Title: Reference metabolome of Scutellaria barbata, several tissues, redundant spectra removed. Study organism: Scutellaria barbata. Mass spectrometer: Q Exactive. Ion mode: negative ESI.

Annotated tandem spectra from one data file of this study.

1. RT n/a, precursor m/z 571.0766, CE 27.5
329.067 [100.0%] C17H13O7-, 491.120 [94.9%] C23H23O12-, 299.020 [58.1%], 314.043 [42.5%] C16H10O7-•, 571.076 [30.6%] C23H23O15S- (precursor), 164.983 [15.6%], 96.960 [13.6%] HO4S-, 133.030 [9.8%] C8H5O2-, 315.049 [6.3%], 201.019 [6.0%], 180.007 [5.3%], 261.040 [4.7%] C13H9O6-, 300.027 [4.6%], 313.036 [4.6%] C16H9O7-, 328.059 [4.3%], 330.071 [4.3%], 353.065 [4.0%], 492.124 [4.0%].
Call: Likely formula C23H24O15S ([M-H]-, ion C23H23O15S-).

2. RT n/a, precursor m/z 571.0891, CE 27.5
401.067 [100.0%] C23H13O7-, 167.035 [99.7%] C8H7O4-, 125.025 [34.5%] C6H5O3-, 123.045 [33.5%] C7H7O2-, 403.046 [29.6%], 151.004 [22.6%], 257.046 [22.6%] C14H9O5-, 83.014 [19.1%] C4H3O2-, 117.035 [13.0%] C8H5O-, 419.078 [11.6%] C23H15O8-, 445.057 [10.3%] C24H13O9-, 57.035 [8.2%] C3H5O-, 81.035 [7.2%] C5H5O-, 61.988 [7.1%], 65.003 [6.5%] C4HO-, 119.050 [6.2%] C8H7O-, 107.014 [5.6%], 402.071 [5.0%], 255.031 [4.8%], 59.014 [4.7%] C2H3O2-, 242.022 [4.7%], 177.020 [4.1%] C9H5O4-, 393.062 [4.0%] C21H13O8-.
Call: Composition C30H19O12-; not identified further.

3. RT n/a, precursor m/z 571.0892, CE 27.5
429.062 [100.0%] C24H13O8-, 141.020 [76.4%] C6H5O4-, 385.072 [34.2%] C23H13O6-, 257.046 [27.9%] C14H9O5-, 571.089 [26.7%] C30H19O12- (precursor), 99.009 [20.4%] C4H3O3-, 139.004 [16.7%], 403.083 [14.5%] C23H15O7-, 111.009 [10.4%] C5H3O3-, 283.025 [5.2%], 213.056 [5.1%] C13H9O3-, 185.061 [4.8%] C12H9O2-, 269.044 [4.8%], 430.066 [4.8%], 431.077 [4.2%] C24H15O8-, 113.025 [4.1%] C5H5O3-.
Call: Composition C30H19O12-; not identified further.

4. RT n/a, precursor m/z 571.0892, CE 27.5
429.062 [100.0%] C24H13O8-, 141.020 [76.4%] C6H5O4-, 385.072 [34.2%] C23H13O6-, 257.046 [27.9%] C14H9O5-, 571.089 [26.7%] C30H19O12- (precursor), 99.009 [20.4%] C4H3O3-, 139.004 [16.7%], 403.083 [14.5%] C23H15O7-, 111.009 [10.4%] C5H3O3-, 283.025 [5.2%], 213.056 [5.1%] C13H9O3-, 185.061 [4.8%] C12H9O2-, 269.044 [4.8%], 430.066 [4.8%], 431.077 [4.2%] C24H15O8-, 113.025 [4.1%] C5H5O3-.
Call: Composition C30H19O12-; not identified further.

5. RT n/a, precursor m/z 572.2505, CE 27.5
59.014 [100.0%] C2H3O2-, 125.025 [9.6%] C6H5O3-, 300.053 [5.4%] C15H10NO6-, 138.020 [5.1%] C6H4NO3-, 284.057 [4.9%] C15H10NO5-, 119.050 [4.0%] C8H7O-.
Call: Best formula C30H39NO10 as [M-H]-; not identified further.

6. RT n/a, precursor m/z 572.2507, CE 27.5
59.014 [100.0%] C2H3O2-, 122.025 [26.3%] C6H4NO2-, 273.152 [5.3%], 136.040 [4.1%] C7H6NO2-, 61.988 [4.0%].
Call: Best formula C30H39NO10 as [M-H]-; not identified further.

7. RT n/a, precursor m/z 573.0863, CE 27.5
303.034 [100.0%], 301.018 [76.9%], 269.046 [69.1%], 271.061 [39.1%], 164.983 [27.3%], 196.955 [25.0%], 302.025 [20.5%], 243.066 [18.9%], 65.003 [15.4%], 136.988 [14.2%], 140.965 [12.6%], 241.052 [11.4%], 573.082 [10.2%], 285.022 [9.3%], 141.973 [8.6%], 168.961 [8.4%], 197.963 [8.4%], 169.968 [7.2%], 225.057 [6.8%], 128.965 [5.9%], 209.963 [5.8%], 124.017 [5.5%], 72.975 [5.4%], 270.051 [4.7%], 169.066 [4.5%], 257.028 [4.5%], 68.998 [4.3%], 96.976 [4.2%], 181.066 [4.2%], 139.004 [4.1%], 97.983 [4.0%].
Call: No annotation.

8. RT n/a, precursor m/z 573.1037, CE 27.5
269.046 [100.0%] C15H9O5-, 141.020 [50.5%] C6H5O4-, 164.983 [34.4%], 139.004 [34.2%], 111.009 [30.9%] C5H3O3-, 303.051 [29.4%] C15H11O7-, 529.114 [22.4%] C29H21O10-, 65.003 [21.9%] C4HO-, 136.988 [18.2%], 555.094 [13.6%] C30H19O11-, 241.051 [12.6%] C14H9O4-, 99.009 [12.0%] C4H3O3-, 166.999 [10.5%], 161.025 [10.2%] C9H5O3-, 135.045 [10.1%] C8H7O2-, 178.999 [9.6%], 301.035 [9.2%] C15H9O7-, 341.030 [8.8%] C17H9O8-, 123.009 [7.6%], 511.106 [7.6%] C29H19O9-, 96.993 [7.1%] C4HO3-, 329.031 [7.0%] C16H9O8-, 347.040 [5.2%], 153.019 [4.8%] C7H5O4-, 349.071 [4.8%] C20H13O6-, 171.045 [4.7%] C11H7O2-, 527.098 [4.7%] C29H19O10-, 92.998 [4.6%], 307.062 [4.5%] C18H11O5-, 95.014 [4.4%] C5H3O2-, 199.040 [4.4%] C12H7O3-, 169.014 [4.3%] C7H5O5-.
Call: Composition C30H21O12-; not identified further.

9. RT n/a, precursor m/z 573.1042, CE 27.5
269.046 [100.0%] C15H9O5-, 241.051 [38.2%] C14H9O4-, 139.004 [30.9%], 111.009 [29.8%] C5H3O3-, 141.020 [26.5%] C6H5O4-, 303.051 [17.4%] C15H11O7-, 529.112 [17.3%], 136.988 [15.5%], 65.003 [15.0%] C4HO-, 171.045 [14.9%] C11H7O2-, 99.009 [12.9%] C4H3O3-, 555.093 [12.3%] C30H19O11-, 511.103 [8.3%] C29H19O9-, 135.045 [7.8%] C8H7O2-, 178.999 [7.6%], 166.999 [7.4%], 161.025 [7.0%] C9H5O3-, 301.035 [7.0%] C15H9O7-, 164.983 [6.5%], 341.029 [5.5%], 349.071 [5.5%] C20H13O6-, 169.066 [5.3%] C12H9O-, 271.061 [5.1%] C15H11O5-, 307.062 [4.9%] C18H11O5-, 329.030 [4.7%] C16H9O8-, 357.062 [4.3%] C18H13O8-, 347.041 [4.2%] C16H11O9-, 193.014 [4.0%] C9H5O5-.
Call: Likely formula C30H22O12 ([M-H]-, ion C30H21O12-).

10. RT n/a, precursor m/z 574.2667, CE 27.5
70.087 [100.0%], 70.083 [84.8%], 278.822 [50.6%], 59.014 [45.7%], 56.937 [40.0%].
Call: Not annotated.

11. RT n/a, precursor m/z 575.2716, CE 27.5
531.282 [100.0%] C26H43O11-, 59.014 [56.7%] C2H3O2-, 61.988 [42.2%], 73.030 [33.9%] C3H5O2-, 119.050 [19.0%] C8H7O-, 101.025 [18.5%] C4H5O3-, 71.014 [17.4%] C3H3O2-, 291.197 [11.0%] C18H27O3-, 265.072 [10.0%] C13H13O6-, 205.050 [8.5%] C11H9O4-, 489.269 [8.4%], 111.009 [7.7%] C5H3O3-, 113.025 [7.7%] C5H5O3-, 163.040 [7.7%] C9H7O3-, 309.208 [7.2%] C18H29O4-, 135.046 [6.7%] C8H7O2-, 160.842 [6.5%], 145.030 [6.0%] C9H5O2-, 89.024 [5.6%] C3H5O3-, 82.954 [5.0%], 83.014 [4.8%] C4H3O2-, 117.035 [4.8%] C8H5O-, 171.102 [4.5%], 85.030 [4.4%] C4H5O2-, 463.948 [4.4%], 101.952 [4.3%], 87.009 [4.0%] C3H3O3-.
Call: Composition C27H43O13-; not identified further.

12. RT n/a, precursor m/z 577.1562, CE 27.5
119.050 [100.0%] C8H7O-, 163.040 [73.2%] C9H7O3-, 137.025 [56.5%] C7H5O3-, 93.035 [51.0%] C6H5O-, 577.157 [27.3%] C27H29O14- (precursor), 72.993 [24.7%] C2HO3-, 457.135 [22.1%] C20H25O12-, 439.125 [20.5%] C20H23O11-.
Call: Composition C27H29O14-; not identified further.

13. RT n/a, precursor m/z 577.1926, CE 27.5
193.051 [100.0%] C10H9O4-, 134.038 [81.2%] C8H6O2-•, 175.040 [11.8%] C10H7O3-, 160.017 [8.2%], 149.061 [6.7%] C9H9O2-, 117.035 [5.1%] C8H5O-.
Call: Likely formula C28H34O13 ([M-H]-, ion C28H33O13-).

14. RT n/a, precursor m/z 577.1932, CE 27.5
137.025 [100.0%] C7H5O3-, 93.035 [35.4%] C6H5O-, 373.130 [8.8%] C20H21O7-.
Call: Likely formula C28H34O13 ([M-H]-, ion C28H33O13-).

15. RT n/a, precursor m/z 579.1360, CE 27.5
152.012 [100.0%] C7H4O4-•, 417.104 [84.4%] C17H21O12-, 579.136 [72.5%] C26H27O15- (precursor), 108.022 [54.2%] C6H4O2-•, 109.030 [24.3%] C6H5O2-, 135.045 [19.8%] C8H7O2-, 161.025 [11.1%] C9H5O3-, 179.035 [5.9%] C9H7O4-, 133.030 [5.6%] C8H5O2-, 241.072 [5.3%] C11H13O6-.
Call: Likely formula C26H28O15 ([M-H]-, ion C26H27O15-).
Ranked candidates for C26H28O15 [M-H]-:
0.15 O=C(C=Cc1ccc(O)c(O)c1)OCC1(O)COC(OC2C(Oc3ccc(O)c(C(=O)O)c3)OCC(O)C2O)C1O (in silico)
0.85 none of these

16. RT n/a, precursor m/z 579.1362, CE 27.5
152.012 [100.0%] C7H4O4-•, 417.104 [82.8%] C17H21O12-, 579.136 [74.3%] C26H27O15- (precursor), 108.022 [51.1%] C6H4O2-•, 109.030 [25.6%] C6H5O2-, 135.045 [16.4%] C8H7O2-, 161.025 [13.1%] C9H5O3-, 179.035 [7.2%] C9H7O4-, 133.030 [6.9%] C8H5O2-, 245.094 [6.9%], 241.073 [6.0%] C11H13O6-, 69.067 [5.0%], 59.014 [4.7%] C2H3O2-, 418.108 [4.5%], 153.019 [4.0%] C7H5O4-.
Call: Likely formula C26H28O15 ([M-H]-, ion C26H27O15-). Likely class: Organooxygen compounds.
Ranked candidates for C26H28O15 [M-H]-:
0.15 O=C(C=Cc1ccc(O)c(O)c1)OCC1(O)COC(OC2C(Oc3ccc(O)c(C(=O)O)c3)OCC(O)C2O)C1O (in silico)
0.85 none of these

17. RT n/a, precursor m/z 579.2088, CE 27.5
375.145 [100.0%] C20H23O7-, 376.149 [5.3%], 579.208 [4.2%] C28H35O13- (precursor).
Call: Likely formula C28H36O13 ([M-H]-, ion C28H35O13-).

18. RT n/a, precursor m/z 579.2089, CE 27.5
375.145 [100.0%] C20H23O7-, 579.209 [56.6%] C28H35O13- (precursor), 519.188 [16.9%] C26H31O11-, 342.110 [13.1%], 374.137 [9.6%], 298.121 [9.3%], 254.096 [6.5%], 59.014 [4.3%] C2H3O2-.
Call: Composition C28H35O13-; not identified further.
